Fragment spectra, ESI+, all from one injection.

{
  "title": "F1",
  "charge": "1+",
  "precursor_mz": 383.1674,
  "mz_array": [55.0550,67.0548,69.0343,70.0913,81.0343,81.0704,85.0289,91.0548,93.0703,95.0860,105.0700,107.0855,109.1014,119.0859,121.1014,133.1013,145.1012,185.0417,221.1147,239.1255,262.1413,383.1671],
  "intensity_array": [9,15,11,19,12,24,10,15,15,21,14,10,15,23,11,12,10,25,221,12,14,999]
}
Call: C17H28NaO8+; most likely C17H28O8 as [M+Na]+. No structure assigned. Estimated probability 0.95. CE 27.5.
Assigned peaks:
55.0550: C4H7+
67.0548: C5H7+
69.0343: C4H5O+
81.0343: C5H5O+
81.0704: C6H9+
85.0289: C4H5O2+
91.0548: C7H7+
93.0703: C7H9+
95.0860: C7H11+
105.0700: C8H9+
107.0855: C8H11+
109.1014: C8H13+
119.0859: C9H11+
121.1014: C9H13+
133.1013: C10H13+
145.1012: C11H13+
185.0417: C6H10NaO5+
221.1147: C11H18NaO3+
239.1255: C11H20NaO4+
383.1671: precursor

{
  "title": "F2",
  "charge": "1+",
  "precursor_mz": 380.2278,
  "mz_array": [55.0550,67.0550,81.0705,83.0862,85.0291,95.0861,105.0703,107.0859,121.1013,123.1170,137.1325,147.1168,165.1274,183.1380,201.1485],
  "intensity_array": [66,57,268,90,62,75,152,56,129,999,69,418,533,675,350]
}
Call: C17H34NO8+; most likely C17H30O8 as [M+NH4]+. No structure assigned. Class: Fatty Acyls. Estimated probability 0.99. CE 27.5.
Candidates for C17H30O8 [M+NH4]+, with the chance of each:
CC(CCCCCC1CCC(=O)O1)OC1OC(CO)C(O)C(O)C1O (in silico): 0.06
CCC(CCCC1CC1CC(=O)O)OC1OC(CO)C(O)C(O)C1O: 0.04
not listed: 0.90
Assigned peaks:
55.0550: C4H7+
67.0550: C5H7+
81.0705: C6H9+
83.0862: C6H11+
85.0291: C4H5O2+
95.0861: C7H11+
105.0703: C8H9+
107.0859: C8H11+
121.1013: C9H13+
123.1170: C9H15+
137.1325: C10H17+
147.1168: C11H15+
165.1274: C11H17O+
183.1380: C11H19O2+
201.1485: C11H21O3+

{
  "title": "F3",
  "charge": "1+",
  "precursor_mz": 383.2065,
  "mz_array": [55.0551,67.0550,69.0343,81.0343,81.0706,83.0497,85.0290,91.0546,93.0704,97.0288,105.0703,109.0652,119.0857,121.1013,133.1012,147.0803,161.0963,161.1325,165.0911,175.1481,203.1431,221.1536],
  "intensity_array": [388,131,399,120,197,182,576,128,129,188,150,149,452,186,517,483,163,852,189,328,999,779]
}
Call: C20H31O7+; most likely C20H30O7 as [M+H]+. No structure assigned. Estimated probability 0.93. CE 27.5.
Candidates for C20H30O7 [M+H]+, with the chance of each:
CC1(C)CC2C3=CC(=O)CC3(C)C(OC3OC(CO)C(O)C(O)C3O)C2C1: 0.26
C=C(C)C1C=C2C(=CC(OC3OC(CO)C(O)C(O)C3O)C(O)C2C)CC1: 0.14
not listed: 0.60
Assigned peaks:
55.0551: C4H7+
67.0550: C5H7+
69.0343: C4H5O+
81.0343: C5H5O+
81.0706: C6H9+
83.0497: C5H7O+
85.0290: C4H5O2+
91.0546: C7H7+
93.0704: C7H9+
97.0288: C5H5O2+
105.0703: C8H9+
109.0652: C7H9O+
119.0857: C9H11+
121.1013: C9H13+
133.1012: C10H13+
147.0803: C10H11O+
161.0963: C11H13O+
161.1325: C12H17+
165.0911: C10H13O2+
175.1481: C13H19+
203.1431: C14H19O+
221.1536: C14H21O2+

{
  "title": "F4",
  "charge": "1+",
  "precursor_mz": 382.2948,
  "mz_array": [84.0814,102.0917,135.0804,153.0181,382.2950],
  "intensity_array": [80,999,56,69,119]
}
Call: Tentative composition C22H40NO4+. Estimated probability 0.87. CE 27.5.
Assigned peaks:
84.0814: C5H10N+
102.0917: C5H12NO+
135.0804: C9H11O+
153.0181: C7H5O4+
382.2950: precursor

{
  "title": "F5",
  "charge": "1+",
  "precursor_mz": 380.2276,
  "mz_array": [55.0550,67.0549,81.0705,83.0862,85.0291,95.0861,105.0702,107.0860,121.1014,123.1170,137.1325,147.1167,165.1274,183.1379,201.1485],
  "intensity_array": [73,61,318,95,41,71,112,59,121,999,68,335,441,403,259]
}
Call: Level 3: related to the [M+NH4]+ ion of 2-[2-[(Z)-pent-2-enyl]-3-[3,4,5-trihydroxy-6-(hydroxymethyl)oxan-2-yl]oxycyclopentyl]acetic acid, CCC=CCC1C(CC(=O)O)CCC1OC1OC(CO)C(O)C(O)C1O, with -C (-12.0000 Da). So [M+NH4]+ of C17H30O8. The link is tentative. CE 27.5.
Assigned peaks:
55.0550: C4H7+
67.0549: C5H7+
81.0705: C6H9+
83.0862: C6H11+
85.0291: C4H5O2+
95.0861: C7H11+
107.0860: C8H11+
121.1014: C9H13+
123.1170: C9H15+
137.1325: C10H17+
147.1167: C11H15+
165.1274: C11H17O+
183.1379: C11H19O2+

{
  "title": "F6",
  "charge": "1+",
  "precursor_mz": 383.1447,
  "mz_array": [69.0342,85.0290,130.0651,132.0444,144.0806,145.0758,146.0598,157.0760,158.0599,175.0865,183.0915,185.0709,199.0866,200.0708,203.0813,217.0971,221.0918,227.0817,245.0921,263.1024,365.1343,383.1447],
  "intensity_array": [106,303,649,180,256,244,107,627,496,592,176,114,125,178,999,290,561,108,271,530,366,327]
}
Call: C17H23N2O8+; most likely C17H22N2O8 as [M+H]+. No structure assigned. Estimated probability 0.93. CE 27.5.
Assigned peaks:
69.0342: C4H5O+
85.0290: C4H5O2+
130.0651: C9H8N+
132.0444: C8H6NO+
144.0806: C10H10N+
145.0758: C9H9N2+
146.0598: C9H8NO+
157.0760: C10H9N2+
158.0599: C10H8NO+
175.0865: C10H11N2O+
183.0915: C12H11N2+
185.0709: C11H9N2O+
199.0866: C12H11N2O+
200.0708: C12H10NO2+
203.0813: C11H11N2O2+
217.0971: C12H13N2O2+
221.0918: C11H13N2O3+
245.0921: C13H13N2O3+
263.1024: C13H15N2O4+
365.1343: C17H21N2O7+ (loss of H2O)
383.1447: precursor

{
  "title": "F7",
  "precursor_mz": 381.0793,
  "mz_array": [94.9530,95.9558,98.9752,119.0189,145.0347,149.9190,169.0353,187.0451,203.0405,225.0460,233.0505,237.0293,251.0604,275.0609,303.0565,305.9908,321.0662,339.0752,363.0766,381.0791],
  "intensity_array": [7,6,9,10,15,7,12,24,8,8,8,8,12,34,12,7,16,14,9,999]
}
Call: No confident match or formula. CE 27.5.

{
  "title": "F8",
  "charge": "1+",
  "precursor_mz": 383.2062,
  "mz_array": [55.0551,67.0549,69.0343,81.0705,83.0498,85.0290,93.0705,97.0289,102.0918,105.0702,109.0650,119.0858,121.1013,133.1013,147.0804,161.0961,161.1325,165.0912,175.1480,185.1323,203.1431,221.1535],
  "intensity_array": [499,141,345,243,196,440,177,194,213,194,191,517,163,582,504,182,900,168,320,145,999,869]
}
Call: C20H31O7+; most likely C20H30O7 as [M+H]+. No structure assigned. Estimated probability 0.93. CE 27.5.
Candidates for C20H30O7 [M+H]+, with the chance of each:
CC1(C)CC2C3=CC(=O)CC3(C)C(OC3OC(CO)C(O)C(O)C3O)C2C1: 0.26
C=C(C)C1C=C2C(=CC(OC3OC(CO)C(O)C(O)C3O)C(O)C2C)CC1: 0.14
not listed: 0.60
Assigned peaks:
55.0551: C4H7+
67.0549: C5H7+
69.0343: C4H5O+
81.0705: C6H9+
83.0498: C5H7O+
85.0290: C4H5O2+
93.0705: C7H9+
97.0289: C5H5O2+
105.0702: C8H9+
109.0650: C7H9O+
119.0858: C9H11+
121.1013: C9H13+
133.1013: C10H13+
147.0804: C10H11O+
161.0961: C11H13O+
161.1325: C12H17+
165.0912: C10H13O2+
175.1480: C13H19+
185.1323: C14H17+
203.1431: C14H19O+
221.1535: C14H21O2+

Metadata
Study organism: Vernicia fordii
Mass spectrometer: Q Exactive
Data set: Reference metabolome of Vernicia fordii, several tissues, redundant spectra removed
